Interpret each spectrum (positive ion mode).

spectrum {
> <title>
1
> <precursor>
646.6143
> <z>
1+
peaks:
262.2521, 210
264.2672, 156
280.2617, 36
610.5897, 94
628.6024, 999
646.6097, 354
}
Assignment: C42H80NO3+; most likely C42H79NO3 as [M+H]+. No structure assigned. Likely class: Sphingolipids. Observed at 8.1 min.
Annotated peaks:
m/z 646.6097 precursor
m/z 628.6024 C42H78NO2+
m/z 610.5897 C42H76NO+
m/z 264.2672 C18H34N+
m/z 262.2521 C18H32N+

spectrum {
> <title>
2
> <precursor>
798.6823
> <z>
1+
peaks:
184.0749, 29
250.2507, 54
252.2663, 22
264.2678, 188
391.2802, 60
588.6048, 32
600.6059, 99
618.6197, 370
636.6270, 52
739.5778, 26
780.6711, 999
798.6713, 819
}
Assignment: C47H92NO8+; most likely C47H91NO8 as [M+H]+. No structure assigned. Likely class: Sphingolipids. Observed at 8.2 min.
Annotated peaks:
m/z 798.6713 precursor
m/z 780.6711 C47H90NO7+
m/z 636.6270 C41H82NO3+
m/z 618.6197 C41H80NO2+
m/z 600.6059 C41H78NO+
m/z 264.2678 C18H34N+

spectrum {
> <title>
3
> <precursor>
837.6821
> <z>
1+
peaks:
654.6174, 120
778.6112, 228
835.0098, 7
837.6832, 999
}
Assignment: Lipid SM 42:1;O2 (C47H95N2O6P, [M+Na]+); chains and positions are not fixed. Observed at 8.2 min.
Annotated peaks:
m/z 837.6832 precursor
m/z 778.6112 C44H86NNaO6P+

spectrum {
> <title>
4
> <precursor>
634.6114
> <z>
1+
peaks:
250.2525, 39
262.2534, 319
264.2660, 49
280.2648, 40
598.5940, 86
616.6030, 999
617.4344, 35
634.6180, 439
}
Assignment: C41H80NO3+; most likely C41H79NO3 as [M+H]+. No structure assigned. Observed at 8.4 min.
Annotated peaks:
m/z 634.6180 precursor
m/z 616.6030 C41H78NO2+
m/z 598.5940 C41H76NO+
m/z 262.2534 C18H32N+

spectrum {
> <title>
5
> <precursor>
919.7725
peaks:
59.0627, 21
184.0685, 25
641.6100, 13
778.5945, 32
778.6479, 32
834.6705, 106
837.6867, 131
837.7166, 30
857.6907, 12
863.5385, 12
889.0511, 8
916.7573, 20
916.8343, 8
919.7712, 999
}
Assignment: No annotation. Observed at 8.4 min.

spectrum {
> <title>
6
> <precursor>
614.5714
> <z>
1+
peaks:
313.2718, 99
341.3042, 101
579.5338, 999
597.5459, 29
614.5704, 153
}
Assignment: Tentative composition C37H76NO5+. Observed at 8.4 min.
Annotated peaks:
m/z 614.5704 precursor
m/z 579.5338 C37H71O4+
m/z 341.3042 C21H41O3+
m/z 313.2718 C19H37O3+

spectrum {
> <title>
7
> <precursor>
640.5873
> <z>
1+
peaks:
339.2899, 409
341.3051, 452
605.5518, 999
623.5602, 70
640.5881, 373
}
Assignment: Lipid: DG 18:0_18:1 (C39H74O5, [M+NH4]+). Observed at 8.4 min.
Annotated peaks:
m/z 640.5881 precursor
m/z 623.5602 C39H75O5+
m/z 605.5518 C39H73O4+
m/z 341.3051 C21H41O3+
m/z 339.2899 C21H39O3+

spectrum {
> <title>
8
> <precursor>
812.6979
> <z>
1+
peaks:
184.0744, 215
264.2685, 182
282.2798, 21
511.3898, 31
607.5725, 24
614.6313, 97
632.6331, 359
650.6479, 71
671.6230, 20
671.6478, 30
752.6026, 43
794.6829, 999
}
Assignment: C48H94NO8+; most likely C48H93NO8 as [M+H]+. No structure assigned. Likely class: Sphingolipids. Observed at 8.4 min.
Annotated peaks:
m/z 794.6829 C48H92NO7+
m/z 632.6331 C42H82NO2+
m/z 264.2685 C18H34N+

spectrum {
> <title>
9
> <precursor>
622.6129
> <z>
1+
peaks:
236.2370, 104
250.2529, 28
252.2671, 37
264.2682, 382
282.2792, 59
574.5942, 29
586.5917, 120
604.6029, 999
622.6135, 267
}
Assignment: Level 3: Cer 18:1;O2/22:0 | C40H79NO3 | [M+H]+. Observed at 8.5 min.
Annotated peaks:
m/z 622.6135 precursor
m/z 604.6029 C40H78NO2+
m/z 586.5917 C40H76NO+
m/z 282.2792 C18H36NO+
m/z 264.2682 C18H34N+
m/z 236.2370 C16H30N+

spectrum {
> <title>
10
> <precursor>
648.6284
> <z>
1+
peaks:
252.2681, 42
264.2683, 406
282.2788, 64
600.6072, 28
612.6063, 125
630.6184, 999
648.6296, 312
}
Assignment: Head-group and chain ions give ceramide: Cer 18:1;O2/24:1, C42H81NO3, [M+H]+. Observed at 8.5 min.
Annotated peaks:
m/z 648.6296 precursor
m/z 630.6184 C42H80NO2+
m/z 612.6063 C42H78NO+
m/z 282.2788 C18H36NO+
m/z 264.2683 C18H34N+
m/z 252.2681 C17H34N+

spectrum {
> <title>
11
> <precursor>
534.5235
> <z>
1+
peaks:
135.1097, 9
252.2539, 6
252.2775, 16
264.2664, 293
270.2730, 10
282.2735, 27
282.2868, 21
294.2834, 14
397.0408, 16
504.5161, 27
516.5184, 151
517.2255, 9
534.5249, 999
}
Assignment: [M+H-H2O]+ of Cer 18:1;O2/17:0, C35H69NO3 (rule-based lipid annotation). Observed at 8.5 min.

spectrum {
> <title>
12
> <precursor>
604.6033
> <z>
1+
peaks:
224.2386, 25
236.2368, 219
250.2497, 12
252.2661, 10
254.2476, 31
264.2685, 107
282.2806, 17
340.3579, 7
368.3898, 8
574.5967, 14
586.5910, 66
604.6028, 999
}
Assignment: Composition C40H78NO2+; not identified further. Likely class: Sphingolipids. Observed at 8.5 min.
Annotated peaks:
m/z 604.6028 precursor
m/z 586.5910 C40H76NO+
m/z 264.2685 C18H34N+
m/z 254.2476 C16H32NO+
m/z 236.2368 C16H30N+

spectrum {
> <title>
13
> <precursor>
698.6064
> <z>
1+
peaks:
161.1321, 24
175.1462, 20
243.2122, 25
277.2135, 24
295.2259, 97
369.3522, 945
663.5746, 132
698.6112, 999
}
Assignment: C45H80NO4+; most likely C45H76O4 as [M+NH4]+. No structure assigned. Likely class: Steroids and steroid derivatives. Observed at 8.5 min.
Annotated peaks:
m/z 698.6112 precursor
m/z 369.3522 C27H45+
m/z 295.2259 C18H31O3+

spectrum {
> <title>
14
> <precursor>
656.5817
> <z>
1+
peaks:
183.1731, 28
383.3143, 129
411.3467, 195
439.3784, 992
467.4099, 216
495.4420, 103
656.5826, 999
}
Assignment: [M+NH4]+ of TG 36:0, C39H74O6 (rule-based lipid annotation). Observed at 8.7 min.
Annotated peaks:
m/z 656.5826 precursor
m/z 495.4420 C31H59O4+
m/z 467.4099 C29H55O4+
m/z 439.3784 C27H51O4+
m/z 411.3467 C25H47O4+
m/z 383.3143 C23H43O4+

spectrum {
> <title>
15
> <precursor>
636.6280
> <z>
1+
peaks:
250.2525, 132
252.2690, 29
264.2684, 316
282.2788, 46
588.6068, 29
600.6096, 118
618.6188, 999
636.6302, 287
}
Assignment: Lipid: Cer 41:1;O2 (C41H81NO3, [M+H]+). Observed at 8.7 min.
Annotated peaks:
m/z 636.6302 precursor
m/z 618.6188 C41H80NO2+
m/z 600.6096 C41H78NO+
m/z 282.2788 C18H36NO+
m/z 264.2684 C18H34N+
m/z 250.2525 C17H32N+

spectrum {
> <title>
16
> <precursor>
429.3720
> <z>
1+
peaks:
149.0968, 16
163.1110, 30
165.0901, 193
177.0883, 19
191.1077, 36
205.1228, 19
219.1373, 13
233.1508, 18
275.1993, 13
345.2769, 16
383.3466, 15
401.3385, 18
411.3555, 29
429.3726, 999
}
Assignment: Composition C29H49O2+; not identified further. Likely class: Prenol lipids. Observed at 8.8 min.
Candidates, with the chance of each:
Cc1c(C)c2c(c(C)c1O)C=CC(C)(CCCC(C)CCCC(C)CCCC(C)C)O2 as [M+H]+: 12%
Tocopherylquinone, CC1=C(C)C(=O)C(CCC(C)(O)CCCC(C)CCCC(C)CCCC(C)C)=C(C)C1=O as [M+H-H2O]+: 9%
Cc1c(C)c2c(c(C)c1O)CCC(C)(CCCC(C)CCCC(C)CCCC(C)(C)O)O2 as [M+H-H2O]+: 4%
13-hydroxy-alpha-tocopherol, Cc1c(C)c2c(c(C)c1O)CCC(C)(CCCC(C)CCCC(C)CCCC(C)CO)O2 as [M+H-H2O]+: 3%
none of these: 72%
Annotated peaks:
m/z 429.3726 precursor
m/z 345.2769 C23H37O2+
m/z 275.1993 C18H27O2+
m/z 219.1373 C14H19O2+
m/z 205.1228 C13H17O2+
m/z 165.0901 C10H13O2+
m/z 163.1110 C11H15O+
m/z 149.0968 C10H13O+

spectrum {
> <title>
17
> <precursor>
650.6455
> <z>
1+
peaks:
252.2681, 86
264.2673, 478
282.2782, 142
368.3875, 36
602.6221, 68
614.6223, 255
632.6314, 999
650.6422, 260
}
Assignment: Lipid: Cer 18:1;O2/24:0 (C42H83NO3, [M+H]+). Observed at 8.9 min.
Annotated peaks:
m/z 650.6422 precursor
m/z 632.6314 C42H82NO2+
m/z 614.6223 C42H80NO+
m/z 602.6221 C41H80NO+
m/z 282.2782 C18H36NO+
m/z 264.2673 C18H34N+
m/z 252.2681 C17H34N+

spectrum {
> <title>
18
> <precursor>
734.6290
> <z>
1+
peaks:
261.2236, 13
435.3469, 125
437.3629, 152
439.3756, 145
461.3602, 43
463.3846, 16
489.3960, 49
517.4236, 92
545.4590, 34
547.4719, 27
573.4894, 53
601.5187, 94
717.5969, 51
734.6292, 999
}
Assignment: Lipid: TG 42:3 (C45H80O6, [M+NH4]+). Sum composition; the individual chains are not resolved. Observed at 9.0 min.
Annotated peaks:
m/z 734.6292 precursor
m/z 601.5187 C39H69O4+
m/z 573.4894 C37H65O4+
m/z 547.4719 C35H63O4+
m/z 517.4236 C33H57O4+
m/z 461.3602 C29H49O4+
m/z 439.3756 C27H51O4+
m/z 437.3629 C27H49O4+
m/z 435.3469 C27H47O4+

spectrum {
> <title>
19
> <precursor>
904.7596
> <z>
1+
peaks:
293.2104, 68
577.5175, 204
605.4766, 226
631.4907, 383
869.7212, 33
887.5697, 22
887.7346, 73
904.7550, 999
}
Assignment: Tentative: TG 52:4;O2 (C55H98O8, [M+NH4]+). Sum composition; the individual chains are not resolved. Class: triacylglycerol. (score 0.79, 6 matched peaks). Observed at 9.0 min.
Annotated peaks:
m/z 904.7550 precursor
m/z 887.7346 C55H99O8+
m/z 631.4907 C39H67O6+
m/z 605.4766 C37H65O6+
m/z 577.5175 C37H69O4+
m/z 293.2104 C18H29O3+

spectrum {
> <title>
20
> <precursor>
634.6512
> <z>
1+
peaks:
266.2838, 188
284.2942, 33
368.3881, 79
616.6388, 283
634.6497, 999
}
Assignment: Composition C42H84NO2+; not identified further. Observed at 9.0 min.
Annotated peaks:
m/z 634.6497 precursor
m/z 616.6388 C42H82NO+
m/z 368.3881 C24H50NO+
m/z 284.2942 C18H38NO+
m/z 266.2838 C18H36N+

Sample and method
Run type: pooled QC
Method: reversed-phase LC-MS QTOF positive mode
Study: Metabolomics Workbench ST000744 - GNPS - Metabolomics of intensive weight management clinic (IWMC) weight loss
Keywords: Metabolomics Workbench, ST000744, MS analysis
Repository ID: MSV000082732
